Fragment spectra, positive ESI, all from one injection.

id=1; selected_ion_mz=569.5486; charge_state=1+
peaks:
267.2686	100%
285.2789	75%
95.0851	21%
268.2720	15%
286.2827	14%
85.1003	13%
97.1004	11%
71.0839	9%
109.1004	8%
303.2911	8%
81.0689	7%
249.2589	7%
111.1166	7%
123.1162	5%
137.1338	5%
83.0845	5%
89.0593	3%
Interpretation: Fragments: 285.2789 C18H37O2+, 267.2686 C18H35O+. Composition C36H73O4+; not identified further. (p = 1.00). RT = 1040 s

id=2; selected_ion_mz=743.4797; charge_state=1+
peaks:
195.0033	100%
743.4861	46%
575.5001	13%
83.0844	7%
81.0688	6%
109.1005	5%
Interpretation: Best ion formula, uncertain: C38H73NaO10P+. RT = 1367 s

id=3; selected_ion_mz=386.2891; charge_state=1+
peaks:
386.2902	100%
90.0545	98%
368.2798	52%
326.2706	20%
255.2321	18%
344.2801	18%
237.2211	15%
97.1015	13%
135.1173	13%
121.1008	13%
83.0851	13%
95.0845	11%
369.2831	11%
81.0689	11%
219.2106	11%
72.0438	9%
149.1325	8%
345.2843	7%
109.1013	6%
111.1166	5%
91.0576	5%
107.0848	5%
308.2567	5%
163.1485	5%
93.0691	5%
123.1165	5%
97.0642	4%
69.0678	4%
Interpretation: Main product ions: 368.2798 C21H38NO4+, 255.2321 C16H31O2+, 90.0545 C3H8NO2+. C21H40NO5+; most likely C21H39NO5 as [M+H]+. No structure assigned. (p = 0.98). RT = 711 s

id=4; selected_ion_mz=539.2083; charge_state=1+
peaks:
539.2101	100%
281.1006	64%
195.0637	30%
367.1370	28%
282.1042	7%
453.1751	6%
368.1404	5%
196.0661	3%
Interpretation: Composition C24H36NaO12+; not identified further. (p = 1.00). RT = 622 s

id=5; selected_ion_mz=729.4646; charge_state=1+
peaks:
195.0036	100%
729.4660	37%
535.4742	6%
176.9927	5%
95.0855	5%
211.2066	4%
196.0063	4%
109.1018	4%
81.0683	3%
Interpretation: C37H71NaO10P+; most likely C37H71O10P as [M+Na]+. No structure assigned. Likely class: Glycerophospholipids. (p = 0.99). RT = 1358 s

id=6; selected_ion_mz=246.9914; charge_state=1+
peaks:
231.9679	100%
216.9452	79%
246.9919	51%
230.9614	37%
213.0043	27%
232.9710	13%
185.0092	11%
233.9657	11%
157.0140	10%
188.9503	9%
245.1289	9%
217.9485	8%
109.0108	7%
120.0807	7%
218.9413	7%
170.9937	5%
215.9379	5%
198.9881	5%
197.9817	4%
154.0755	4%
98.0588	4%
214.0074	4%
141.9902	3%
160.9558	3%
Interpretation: Level 2: C9H10O2S3 | [M+H]+ | CSC1=CC(=O)C(SC)=C(SC)C1=O. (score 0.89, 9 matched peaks). RT = 546 s

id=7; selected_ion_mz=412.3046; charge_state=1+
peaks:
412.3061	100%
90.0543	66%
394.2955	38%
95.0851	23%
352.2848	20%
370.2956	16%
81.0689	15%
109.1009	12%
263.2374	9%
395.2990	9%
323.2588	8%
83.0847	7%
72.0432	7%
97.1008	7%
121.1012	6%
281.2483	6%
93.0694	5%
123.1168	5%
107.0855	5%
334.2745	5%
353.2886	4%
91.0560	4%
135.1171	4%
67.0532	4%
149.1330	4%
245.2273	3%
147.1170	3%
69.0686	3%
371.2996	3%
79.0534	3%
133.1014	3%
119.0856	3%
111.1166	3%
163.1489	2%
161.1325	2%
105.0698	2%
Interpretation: Composition C23H42NO5+; not identified further. (p = 0.99). RT = 742 s

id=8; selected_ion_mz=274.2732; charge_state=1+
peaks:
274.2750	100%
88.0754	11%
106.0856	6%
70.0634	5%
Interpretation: Main product ions: 106.0856 C4H12NO2+, 88.0754 C4H10NO+. Composition C16H36NO2+; not identified further. (p = 0.95). RT = 551 s.
Possible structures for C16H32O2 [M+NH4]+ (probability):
- Palmitic acid, CCCCCCCCCCCCCCCC(=O)O 30%
- Methyl pentadecanoate, CCCCCCCCCCCCCCC(=O)OC 6%
- something else 64%

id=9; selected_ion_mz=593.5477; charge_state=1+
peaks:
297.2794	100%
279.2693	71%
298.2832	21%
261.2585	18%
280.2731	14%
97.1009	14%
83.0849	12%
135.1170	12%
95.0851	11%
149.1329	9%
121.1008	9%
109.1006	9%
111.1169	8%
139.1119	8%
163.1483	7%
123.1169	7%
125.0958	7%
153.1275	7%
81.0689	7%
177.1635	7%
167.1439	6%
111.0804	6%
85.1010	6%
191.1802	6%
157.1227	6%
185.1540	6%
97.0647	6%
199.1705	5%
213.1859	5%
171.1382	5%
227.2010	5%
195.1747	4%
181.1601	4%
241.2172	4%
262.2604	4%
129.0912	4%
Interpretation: Peaks explained: 297.2794 C19H37O2+, 279.2693 C19H35O+. Composition C38H73O4+; not identified further. (p = 0.98). RT = 1022 s

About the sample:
Species: Burkholderia
MS platform: impact
Sample: extract: ethyl acetate; time: 24 h; medium: LB; strain: Burkholderia cenocepacia J2315
Dataset: Burkholderia trimethoprim LB
Keywords: Burkholderia, Trimethoprim
Accession: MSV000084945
